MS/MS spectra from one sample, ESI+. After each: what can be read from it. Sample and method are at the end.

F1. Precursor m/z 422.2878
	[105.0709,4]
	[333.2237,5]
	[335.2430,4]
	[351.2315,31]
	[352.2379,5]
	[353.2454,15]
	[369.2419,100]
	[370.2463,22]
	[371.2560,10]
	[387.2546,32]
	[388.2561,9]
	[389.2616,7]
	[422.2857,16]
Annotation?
Likely formula C24H36O5 ([M+NH4]+, ion C24H40NO5+). Likely class: Steroids and steroid derivatives. Eluted at 15.2 min.
Structure candidates for C24H36O5 [M+NH4]+, most likely first: 3a-7,12-diketo-cholanic-acid, CC(CCC(=O)O)C1CCC2C3C(=O)CC4CC(O)CCC4(C)C3CC(=O)C12C 0.15; 3alpha,12alpha-Dihydroxy-6-oxo-5beta-chol-7-en-24-oic Acid, CC(CCC(=O)O)C1CCC2C3=CC(=O)C4CC(O)CCC4(C)C3CC(O)C21C 0.06; 6,7-diketolithocholic acid, CC(CCC(=O)O)C1CCC2C3C(=O)C(=O)C4CC(O)CCC4(C)C3CCC12C 0.05; something else 0.74
Fragment ions: 333.2237 C24H29O+ loss of H11NO4; 351.2315 C24H31O2+ loss of H9NO3; 369.2419 C24H33O3+ loss of 2 H2O + NH3; 387.2546 C24H35O4+ loss of H2O + NH3; 422.2857 precursor

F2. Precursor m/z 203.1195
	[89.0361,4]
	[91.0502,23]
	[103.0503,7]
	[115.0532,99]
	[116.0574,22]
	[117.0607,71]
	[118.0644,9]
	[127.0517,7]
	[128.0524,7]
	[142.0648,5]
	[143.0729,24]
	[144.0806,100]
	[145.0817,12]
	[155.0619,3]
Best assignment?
Likely formula C12H14N2O ([M+H]+, ion C12H15N2O+). Likely class: Indoles and derivatives. Eluted at 10.5 min.
Structure candidates for C12H14N2O [M+H]+, most likely first: N-Acetyltryptamine, CC(=O)NCCc1c[nH]c2ccccc12 0.19; something else 0.81
Fragment ions: 115.0532 C9H7+ loss of C3H8N2O; 127.0517 C10H7+ loss of C2H8N2O; 142.0648 C10H8N+ loss of C2H7NO; 144.0806 C10H10N+ loss of C2H5NO

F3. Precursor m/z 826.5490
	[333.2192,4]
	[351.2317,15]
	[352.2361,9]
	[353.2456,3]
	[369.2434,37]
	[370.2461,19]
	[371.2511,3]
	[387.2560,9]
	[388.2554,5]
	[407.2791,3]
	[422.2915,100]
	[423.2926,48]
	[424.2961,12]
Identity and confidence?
Likely formula C24H36O5 ([2M+NH4]+, ion C48H76NO10+). Likely class: Steroids and steroid derivatives. This ion alone may not settle the call. Eluted at 15.2 min.
Fragment ions: 351.2317 C24H31O2+; 370.2461 C16H36NO8+; 422.2915 C24H40NO5+

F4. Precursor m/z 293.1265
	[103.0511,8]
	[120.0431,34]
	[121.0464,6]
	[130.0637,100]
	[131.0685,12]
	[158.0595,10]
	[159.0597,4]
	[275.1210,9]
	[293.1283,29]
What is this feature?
Likely formula C18H16N2O2 ([M+H]+, ion C18H17N2O2+). Eluted at 8.7 min.
Fragment ions: 103.0511 C3H7N2O2+ loss of C15H10; 120.0431 C7H6NO+ loss of C11H11NO; 130.0637 C9H8N+ loss of C9H9NO2; 158.0595 C10H8NO+ loss of C8H9NO; 293.1283 precursor

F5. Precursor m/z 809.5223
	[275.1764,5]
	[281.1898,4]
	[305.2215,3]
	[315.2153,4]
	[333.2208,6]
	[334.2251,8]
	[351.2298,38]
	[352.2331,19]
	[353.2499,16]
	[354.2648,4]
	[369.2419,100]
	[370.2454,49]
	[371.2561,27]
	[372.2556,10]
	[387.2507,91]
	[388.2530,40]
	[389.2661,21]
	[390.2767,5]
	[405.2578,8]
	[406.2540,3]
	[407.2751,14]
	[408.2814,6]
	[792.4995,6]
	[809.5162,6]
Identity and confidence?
Ion formula C48H73O10+; adduct and structure open. Eluted at 15.2 min.
Fragment ions: 275.1764 C21H23+; 281.1898 C20H25O+; 315.2153 C17H31O5+; 333.2208 C24H29O+; 351.2298 C24H31O2+; 369.2419 C24H33O3+; 371.2561 C24H35O3+; 387.2507 C24H35O4+; 389.2661 C24H37O4+; 809.5162 precursor

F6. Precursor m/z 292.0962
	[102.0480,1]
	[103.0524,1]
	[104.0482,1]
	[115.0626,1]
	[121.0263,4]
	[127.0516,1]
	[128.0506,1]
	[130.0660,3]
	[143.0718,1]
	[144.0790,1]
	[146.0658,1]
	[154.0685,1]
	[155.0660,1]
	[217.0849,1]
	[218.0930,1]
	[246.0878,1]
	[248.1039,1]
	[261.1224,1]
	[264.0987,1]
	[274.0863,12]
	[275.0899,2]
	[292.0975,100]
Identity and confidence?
Likely formula C18H13NO3 ([M+H]+, ion C18H14NO3+). Eluted at 7.7 min.
Fragment ions: 103.0524 C8H7+ loss of C10H7NO3; 104.0482 C7H6N+ loss of C11H8O3; 121.0263 C7H5O2+ loss of C11H9NO; 128.0506 C9H6N+ loss of C9H8O3; 130.0660 C9H8N+ loss of C9H6O3; 144.0790 C10H10N+ loss of C8H4O3; 246.0878 C17H12NO+ loss of CH2O2; 248.1039 C17H14NO+ loss of CO2; 264.0987 C17H14NO2+ loss of CO; 274.0863 C18H12NO2+ loss of H2O; 292.0975 precursor

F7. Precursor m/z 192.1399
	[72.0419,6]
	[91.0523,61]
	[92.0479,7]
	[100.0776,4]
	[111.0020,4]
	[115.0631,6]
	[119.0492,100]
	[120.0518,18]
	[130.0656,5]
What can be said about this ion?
Ion formula C12H18NO+; adduct and structure open. Eluted at 15.6 min.
Fragment ions: 91.0523 C7H7+ loss of C5H11NO; 92.0479 C6H6N+ loss of C6H12O; 119.0492 C8H7O+ loss of C4H11N; 130.0656 C9H8N+ loss of C3H10O

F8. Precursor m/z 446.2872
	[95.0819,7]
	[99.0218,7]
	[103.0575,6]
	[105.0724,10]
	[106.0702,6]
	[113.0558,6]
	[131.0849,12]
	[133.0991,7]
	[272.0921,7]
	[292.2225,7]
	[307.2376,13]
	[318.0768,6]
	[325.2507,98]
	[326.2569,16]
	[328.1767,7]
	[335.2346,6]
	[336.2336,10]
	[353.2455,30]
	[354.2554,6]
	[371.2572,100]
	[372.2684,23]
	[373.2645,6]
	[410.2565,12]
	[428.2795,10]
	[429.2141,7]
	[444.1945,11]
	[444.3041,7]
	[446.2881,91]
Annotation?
Ion formula C26H40NO5+; adduct and structure open. Likely class: Steroids and steroid derivatives. Eluted at 16.1 min.
Fragment ions: 131.0849 C10H11+; 133.0991 C10H13+; 307.2376 C23H31+ loss of C3H9NO5; 325.2507 C23H33O+ loss of C3H7NO4; 335.2346 C24H31O+ loss of C2H9NO4; 336.2336 C23H30NO+ loss of C3H10O4; 353.2455 C24H33O2+ loss of C2H7NO3; 371.2572 C24H35O3+ loss of C2H5NO2; 428.2795 C26H38NO4+ loss of H2O; 446.2881 precursor

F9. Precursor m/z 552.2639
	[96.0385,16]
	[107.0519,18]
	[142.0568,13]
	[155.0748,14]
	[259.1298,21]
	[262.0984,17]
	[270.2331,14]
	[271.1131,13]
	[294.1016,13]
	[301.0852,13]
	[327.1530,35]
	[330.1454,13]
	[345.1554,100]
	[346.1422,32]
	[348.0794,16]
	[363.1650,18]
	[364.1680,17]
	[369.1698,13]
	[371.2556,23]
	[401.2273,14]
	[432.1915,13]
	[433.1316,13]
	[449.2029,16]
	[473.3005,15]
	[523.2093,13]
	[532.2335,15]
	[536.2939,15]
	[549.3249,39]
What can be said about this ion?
Unassigned. Eluted at 15.5 min.

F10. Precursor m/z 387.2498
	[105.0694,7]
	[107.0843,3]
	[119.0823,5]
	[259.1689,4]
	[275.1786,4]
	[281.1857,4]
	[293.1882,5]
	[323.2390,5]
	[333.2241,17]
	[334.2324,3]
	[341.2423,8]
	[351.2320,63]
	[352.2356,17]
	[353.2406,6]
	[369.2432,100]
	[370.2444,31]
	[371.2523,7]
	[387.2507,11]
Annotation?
Ion formula C24H35O4+; adduct and structure open. Likely class: Steroids and steroid derivatives. May be an in-source fragment. Eluted at 15.2 min.
Fragment ions: 105.0694 C8H9+; 259.1689 C17H23O2+ loss of C7H12O2; 293.1882 C21H25O+ loss of C3H10O3; 323.2390 C23H31O+ loss of CH2O2 + H2O; 341.2423 C23H33O2+ loss of CH2O2; 351.2320 C24H31O2+ loss of 2 H2O; 369.2432 C24H33O3+ loss of H2O; 387.2507 precursor

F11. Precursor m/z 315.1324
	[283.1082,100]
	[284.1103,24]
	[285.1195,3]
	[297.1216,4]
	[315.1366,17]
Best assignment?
Likely formula C17H18N2O4 ([M+H]+, ion C17H19N2O4+). Likely class: Harmala alkaloids. Eluted at 7.3 min.
Structure candidates for C17H18N2O4 [M+H]+, most likely first: DMCM, CCc1c(C(=O)OC)ncc2[nH]c3cc(OC)c(OC)cc3c12 0.30; COC(=O)c1nn(-c2ccc(OC)cc2)c2c1C(=O)CCCC2 0.03; COC(=O)c1c(C)nc(C)c(C(=O)OC)c1-c1ccc(N)cc1 0.03; CCOC(=O)c1ncc2[nH]c3cccc(CO)c3c2c1COC 0.03; something else 0.61
Fragment ions: 283.1082 C16H15N2O3+ loss of CH4O

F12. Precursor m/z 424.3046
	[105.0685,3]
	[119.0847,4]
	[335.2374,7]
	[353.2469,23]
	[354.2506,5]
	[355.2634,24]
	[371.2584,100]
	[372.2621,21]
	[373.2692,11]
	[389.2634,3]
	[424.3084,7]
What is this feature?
Ion formula C24H42NO5+; adduct and structure open. Likely class: Steroids and steroid derivatives. Eluted at 16.5 min.
Fragment ions: 119.0847 C9H11+; 335.2374 C24H31O+ loss of H11NO4; 353.2469 C24H33O2+ loss of H9NO3; 371.2584 C24H35O3+ loss of 2 H2O + NH3; 424.3084 precursor

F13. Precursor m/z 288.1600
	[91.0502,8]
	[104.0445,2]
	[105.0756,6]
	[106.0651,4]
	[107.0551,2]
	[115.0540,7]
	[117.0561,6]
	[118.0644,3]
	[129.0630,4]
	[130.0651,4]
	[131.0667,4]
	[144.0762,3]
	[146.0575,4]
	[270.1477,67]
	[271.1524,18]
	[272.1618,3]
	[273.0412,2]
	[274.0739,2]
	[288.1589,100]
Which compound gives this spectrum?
Likely formula C17H21NO3 ([M+H]+, ion C17H22NO3+). Eluted at 15.1 min.
Fragment ions: 106.0651 C7H8N+ loss of C10H14O3; 115.0540 C9H7+ loss of C8H15NO3; 130.0651 C9H8N+ loss of C8H14O3; 146.0575 C9H8NO+ loss of C8H14O2; 270.1477 C17H20NO2+ loss of H2O; 288.1589 precursor

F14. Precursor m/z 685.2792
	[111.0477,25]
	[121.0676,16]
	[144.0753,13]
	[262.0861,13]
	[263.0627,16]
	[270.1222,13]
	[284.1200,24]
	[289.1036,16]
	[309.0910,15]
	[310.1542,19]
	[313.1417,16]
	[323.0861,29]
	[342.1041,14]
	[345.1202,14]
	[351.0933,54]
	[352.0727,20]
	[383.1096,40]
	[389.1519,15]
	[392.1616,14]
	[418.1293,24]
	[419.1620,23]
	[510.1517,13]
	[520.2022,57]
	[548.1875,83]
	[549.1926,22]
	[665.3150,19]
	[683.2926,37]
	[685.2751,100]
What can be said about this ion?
Formula C36H39F3N2O8 ([M+H]+), rings plus double bonds: 17. No structure assigned. Eluted at 12.3 min.

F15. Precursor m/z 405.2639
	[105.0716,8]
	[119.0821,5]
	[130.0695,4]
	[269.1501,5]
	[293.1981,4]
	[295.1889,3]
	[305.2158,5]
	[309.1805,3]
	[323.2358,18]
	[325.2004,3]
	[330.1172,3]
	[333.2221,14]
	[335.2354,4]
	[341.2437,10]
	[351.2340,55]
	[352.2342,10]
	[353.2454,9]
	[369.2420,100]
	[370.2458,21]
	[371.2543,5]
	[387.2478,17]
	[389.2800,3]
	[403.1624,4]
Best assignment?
Likely formula C24H36O5 ([M+H]+, ion C24H37O5+). Eluted at 15.3 min.
Structure candidates for C24H36O5 [M+H]+, most likely first: 3a-7,12-diketo-cholanic-acid, CC(CCC(=O)O)C1CCC2C3C(=O)CC4CC(O)CCC4(C)C3CC(=O)C12C 0.11; 3alpha,12alpha-Dihydroxy-6-oxo-5beta-chol-7-en-24-oic Acid, CC(CCC(=O)O)C1CCC2C3=CC(=O)C4CC(O)CCC4(C)C3CC(O)C21C 0.07; 3alpha,11-Dihydroxy-12-oxo-5beta-chol-9(11)-en-24-oic Acid, CC(CCC(=O)O)C1CCC2C3CCC4CC(O)CCC4(C)C3=C(O)C(=O)C12C 0.05; 6,7-diketolithocholic acid, CC(CCC(=O)O)C1CCC2C3C(=O)C(=O)C4CC(O)CCC4(C)C3CCC12C 0.03; something else 0.74
Fragment ions: 323.2358 C23H31O+ loss of CH6O4; 333.2221 C24H29O+ loss of H8O4; 341.2437 C23H33O2+ loss of CH2O2 + H2O; 351.2340 C24H31O2+ loss of 3 H2O; 369.2420 C24H33O3+ loss of 2 H2O; 387.2478 C24H35O4+ loss of H2O

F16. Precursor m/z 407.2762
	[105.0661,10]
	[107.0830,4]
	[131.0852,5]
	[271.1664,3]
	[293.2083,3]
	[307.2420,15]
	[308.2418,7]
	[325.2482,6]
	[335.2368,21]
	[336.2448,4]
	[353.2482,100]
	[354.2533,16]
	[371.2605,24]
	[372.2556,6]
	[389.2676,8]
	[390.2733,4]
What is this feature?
Ion formula C24H39O5+; adduct and structure open. Likely class: Steroids and steroid derivatives. Eluted at 15.1 min.
Fragment ions: 131.0852 C10H11+; 307.2420 C23H31+ loss of CH8O5; 325.2482 C23H33O+ loss of CH6O4; 335.2368 C24H31O+ loss of H8O4; 353.2482 C24H33O2+ loss of 3 H2O; 371.2605 C24H35O3+ loss of 2 H2O; 389.2676 C24H37O4+ loss of H2O

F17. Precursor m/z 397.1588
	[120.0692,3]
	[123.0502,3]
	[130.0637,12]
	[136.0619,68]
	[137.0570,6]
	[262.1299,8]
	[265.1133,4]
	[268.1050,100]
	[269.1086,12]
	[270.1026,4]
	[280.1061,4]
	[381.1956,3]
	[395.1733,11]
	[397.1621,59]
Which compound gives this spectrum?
Likely formula C19H20N6O4 ([M+H]+, ion C19H21N6O4+). Likely class: Purine nucleosides. Eluted at 9.1 min.
Structure candidates for C19H20N6O4 [M+H]+, most likely first: OCC1OC(n2cnc3c(NCc4c[nH]c5ccccc45)ncnc32)C(O)C1O (in silico) 0.17; something else 0.83
Fragment ions: 130.0637 C9H8N+; 136.0619 C5H6N5+; 270.1026 C18H12N3+ loss of CH9N3O4; 397.1621 precursor

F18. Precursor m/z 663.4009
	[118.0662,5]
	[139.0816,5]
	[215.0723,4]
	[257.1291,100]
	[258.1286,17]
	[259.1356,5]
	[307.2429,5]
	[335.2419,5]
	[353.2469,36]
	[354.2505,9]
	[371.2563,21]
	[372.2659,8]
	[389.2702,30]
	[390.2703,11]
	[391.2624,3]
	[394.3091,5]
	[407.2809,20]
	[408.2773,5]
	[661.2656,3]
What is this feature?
Unknown. Eluted at 15.1 min.

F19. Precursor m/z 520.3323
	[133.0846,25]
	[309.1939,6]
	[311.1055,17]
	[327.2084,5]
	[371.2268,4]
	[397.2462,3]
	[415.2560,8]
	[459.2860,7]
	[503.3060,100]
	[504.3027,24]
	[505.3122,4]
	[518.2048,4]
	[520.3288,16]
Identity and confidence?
Ion formula C22H50NO12+; adduct and structure open. Eluted at 7.9 min.
Fragment ions: 133.0846 C6H13O3+; 503.3060 C22H47O12+ loss of NH3; 504.3027 C21H46NO12+ loss of CH4; 520.3288 precursor

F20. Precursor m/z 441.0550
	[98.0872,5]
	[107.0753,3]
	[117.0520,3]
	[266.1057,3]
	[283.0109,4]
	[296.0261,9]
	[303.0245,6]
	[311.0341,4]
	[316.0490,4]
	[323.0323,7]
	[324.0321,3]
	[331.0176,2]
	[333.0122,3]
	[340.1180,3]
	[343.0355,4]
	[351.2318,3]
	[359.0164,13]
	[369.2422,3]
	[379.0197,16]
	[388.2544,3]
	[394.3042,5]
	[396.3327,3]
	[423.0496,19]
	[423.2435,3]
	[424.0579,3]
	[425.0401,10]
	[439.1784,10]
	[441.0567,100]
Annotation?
Best structure, with high confidence: Delafloxacin, Nc1nc(-n2cc(C(=O)O)c(=O)c3cc(F)c(N4CC(O)C4)c(Cl)c32)c(F)cc1F (C18H12ClF3N4O4, [M+H]+). Eluted at 13.7 min.
Structure candidates for C18H12ClF3N4O4 [M+H]+, most likely first: Delafloxacin, Nc1nc(-n2cc(C(=O)O)c(=O)c3cc(F)c(N4CC(O)C4)c(Cl)c32)c(F)cc1F 1.00; something else 0.00
Fragment ions: 117.0520 C6H7F2+; 266.1057 C16H13FN3+ loss of C2ClF2NO4; 379.0197 C16H7ClF3N4O2+ loss of C2H6O2; 423.0496 C18H11ClF3N4O3+ loss of H2O; 441.0567 precursor

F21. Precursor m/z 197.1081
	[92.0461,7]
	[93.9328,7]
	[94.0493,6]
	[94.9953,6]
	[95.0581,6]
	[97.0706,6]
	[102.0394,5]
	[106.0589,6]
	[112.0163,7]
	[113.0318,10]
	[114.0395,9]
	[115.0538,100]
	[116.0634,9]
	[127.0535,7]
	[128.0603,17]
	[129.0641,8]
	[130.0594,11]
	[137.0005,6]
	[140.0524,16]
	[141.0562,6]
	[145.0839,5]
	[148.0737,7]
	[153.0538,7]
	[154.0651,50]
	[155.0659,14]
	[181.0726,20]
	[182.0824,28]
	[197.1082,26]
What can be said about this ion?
Likely formula C13H12N2 ([M+H]+, ion C13H13N2+). Eluted at 7.9 min.
Structure candidates for C13H12N2 [M+H]+, most likely first: 1,5-dimethyl-9H-pyrido[3,4-b]indole, Cc1nccc2c1[nH]c1cccc(C)c12 0.37; Ethylbeta-carboline, CCc1nccc2c1[nH]c1ccccc12 0.13; Marinoquinoline G, Cc1c2nccc-2c2ccccc2n1C 0.09; something else 0.41
Fragment ions: 95.0581 C5H7N2+ loss of C8H6; 115.0538 C9H7+ loss of C4H6N2; 127.0535 C10H7+ loss of C3H6N2; 154.0651 C11H8N+ loss of C2H5N; 197.1082 precursor

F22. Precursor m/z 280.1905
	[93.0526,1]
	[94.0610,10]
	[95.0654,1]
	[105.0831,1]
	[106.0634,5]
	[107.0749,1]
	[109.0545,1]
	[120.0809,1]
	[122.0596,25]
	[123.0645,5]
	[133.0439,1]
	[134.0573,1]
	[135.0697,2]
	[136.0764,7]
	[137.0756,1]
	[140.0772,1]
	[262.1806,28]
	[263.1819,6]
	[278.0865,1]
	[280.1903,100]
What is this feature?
Likely formula C16H25NO3 ([M+H]+, ion C16H26NO3+). Eluted at 9.6 min.
Fragment ions: 106.0634 C7H8N+ loss of C9H18O3; 120.0809 C8H10N+ loss of C8H16O3; 122.0596 C7H8NO+ loss of C9H18O2; 136.0764 C8H10NO+ loss of C8H16O2; 262.1806 C16H24NO2+ loss of H2O; 280.1903 precursor

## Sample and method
Sample origin: Bacteria (unidentified marine isolate)
Mass spectrometer: micrOTOF-Q II
Material: bacterial culture extract
Method: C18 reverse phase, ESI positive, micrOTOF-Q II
Insecticidal activity class: C
Extract: ethyl acetate
Medium: A1 liquid medium
Project: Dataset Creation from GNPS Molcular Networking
Keywords: Marine, Bacteria
MassIVE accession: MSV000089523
